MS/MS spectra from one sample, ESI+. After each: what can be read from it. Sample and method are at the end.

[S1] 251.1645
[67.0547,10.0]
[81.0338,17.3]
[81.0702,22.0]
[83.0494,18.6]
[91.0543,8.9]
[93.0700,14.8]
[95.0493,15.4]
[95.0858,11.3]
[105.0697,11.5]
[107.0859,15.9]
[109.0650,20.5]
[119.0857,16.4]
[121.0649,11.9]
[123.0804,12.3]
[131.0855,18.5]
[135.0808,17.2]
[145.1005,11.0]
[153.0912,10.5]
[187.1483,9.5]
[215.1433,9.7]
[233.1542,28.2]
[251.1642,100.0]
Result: Composition C15H23O3+; not identified further. Elutes at 6.6 min.
Fragment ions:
- 251.1642 C15H23O3+ precursor
- 233.1542 C15H21O2+
- 215.1433 C15H19O+
- 187.1483 C14H19+
- 153.0912 C9H13O2+
- 145.1005 C11H13+
- 135.0808 C9H11O+
- 131.0855 C10H11+
- 123.0804 C8H11O+
- 121.0649 C8H9O+
- 119.0857 C9H11+
- 109.0650 C7H9O+
- 107.0859 C8H11+
- 105.0697 C8H9+
- 95.0858 C7H11+
- 95.0493 C6H7O+
- 93.0700 C7H9+
- 91.0543 C7H7+
- 83.0494 C5H7O+
- 81.0702 C6H9+
- 81.0338 C5H5O+
- 67.0547 C5H7+

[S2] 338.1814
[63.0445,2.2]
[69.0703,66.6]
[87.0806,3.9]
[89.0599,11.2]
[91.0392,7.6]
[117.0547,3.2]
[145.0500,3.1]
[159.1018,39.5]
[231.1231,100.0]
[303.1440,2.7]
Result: C14H28NO8+; most likely C14H24O8 as [M+NH4]+. No structure assigned. Elutes at 6.6 min.
Fragment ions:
- 231.1231 C11H19O5+
- 159.1018 C8H15O3+
- 91.0392 C3H7O3+
- 89.0599 C4H9O2+
- 69.0703 C5H9+

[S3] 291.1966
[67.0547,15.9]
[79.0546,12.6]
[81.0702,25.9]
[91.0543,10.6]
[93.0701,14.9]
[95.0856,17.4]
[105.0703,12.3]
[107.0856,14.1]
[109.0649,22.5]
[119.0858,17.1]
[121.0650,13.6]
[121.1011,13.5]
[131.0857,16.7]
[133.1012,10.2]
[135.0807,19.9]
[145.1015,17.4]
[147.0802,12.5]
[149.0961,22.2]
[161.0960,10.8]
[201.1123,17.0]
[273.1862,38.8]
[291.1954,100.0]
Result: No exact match. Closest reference: FA 18:3;O2 ([M+H-H2O]+ 293.2111), shifted by -2.0157 (-H2). (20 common, 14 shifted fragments) That gives C18H27O3+. The scaffold is a hypothesis. Elutes at 6.6 min.
Fragment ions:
- 291.1954 C18H27O3+ precursor
- 273.1862 C18H25O2+
- 161.0960 C11H13O+
- 149.0961 C10H13O+
- 147.0802 C10H11O+
- 145.1015 C11H13+
- 135.0807 C9H11O+
- 131.0857 C10H11+
- 121.0650 C8H9O+
- 119.0858 C9H11+
- 109.0649 C7H9O+
- 107.0856 C8H11+
- 105.0703 C8H9+
- 95.0856 C7H11+
- 93.0701 C7H9+
- 91.0543 C7H7+
- 81.0702 C6H9+
- 79.0546 C6H7+
- 67.0547 C5H7+

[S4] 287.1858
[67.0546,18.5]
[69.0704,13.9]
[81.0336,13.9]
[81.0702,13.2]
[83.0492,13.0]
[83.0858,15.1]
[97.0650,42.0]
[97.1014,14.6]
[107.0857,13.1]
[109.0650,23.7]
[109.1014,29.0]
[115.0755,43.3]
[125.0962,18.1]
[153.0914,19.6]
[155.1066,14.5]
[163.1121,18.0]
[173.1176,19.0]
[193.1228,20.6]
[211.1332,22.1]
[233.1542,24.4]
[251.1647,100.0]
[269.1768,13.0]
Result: C15H27O5+; most likely C15H26O5 as [M+H]+. No structure assigned. Elutes at 6.5 min.
Fragment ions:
- 251.1647 C15H23O3+
- 233.1542 C15H21O2+
- 211.1332 C12H19O3+
- 193.1228 C12H17O2+
- 173.1176 C9H17O3+
- 155.1066 C9H15O2+
- 153.0914 C9H13O2+
- 125.0962 C8H13O+
- 115.0755 C6H11O2+
- 109.1014 C8H13+
- 109.0650 C7H9O+
- 107.0857 C8H11+
- 97.1014 C7H13+
- 97.0650 C6H9O+
- 83.0858 C6H11+
- 83.0492 C5H7O+
- 81.0702 C6H9+
- 81.0336 C5H5O+
- 69.0704 C5H9+
- 67.0546 C5H7+

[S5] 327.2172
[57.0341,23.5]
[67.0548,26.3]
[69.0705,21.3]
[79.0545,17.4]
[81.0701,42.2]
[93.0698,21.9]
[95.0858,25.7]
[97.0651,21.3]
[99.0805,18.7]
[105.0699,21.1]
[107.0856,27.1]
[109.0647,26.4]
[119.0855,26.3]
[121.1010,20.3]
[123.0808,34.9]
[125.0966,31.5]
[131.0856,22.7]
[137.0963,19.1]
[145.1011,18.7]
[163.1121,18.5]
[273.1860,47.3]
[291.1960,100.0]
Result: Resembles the [M+H-H2O]+ spectrum of FA 18:2;O3 (m/z 311.2217); the precursor differs by +O. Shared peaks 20, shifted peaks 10. That gives C18H31O5+. The formula is firmer than the structure. Elutes at 6.5 min.
Fragment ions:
- 291.1960 C18H27O3+
- 273.1860 C18H25O2+
- 163.1121 C11H15O+
- 145.1011 C11H13+
- 137.0963 C9H13O+
- 131.0856 C10H11+
- 125.0966 C8H13O+
- 123.0808 C8H11O+
- 119.0855 C9H11+
- 109.0647 C7H9O+
- 107.0856 C8H11+
- 105.0699 C8H9+
- 99.0805 C6H11O+
- 97.0651 C6H9O+
- 95.0858 C7H11+
- 93.0698 C7H9+
- 81.0701 C6H9+
- 79.0545 C6H7+
- 69.0705 C5H9+
- 67.0548 C5H7+

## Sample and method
Acquired on: Q Exactive
Material: Pickles
Method: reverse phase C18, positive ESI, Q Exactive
Extract: methanol-water 1:1
Dataset: Burger ingredients common human diet
Accession: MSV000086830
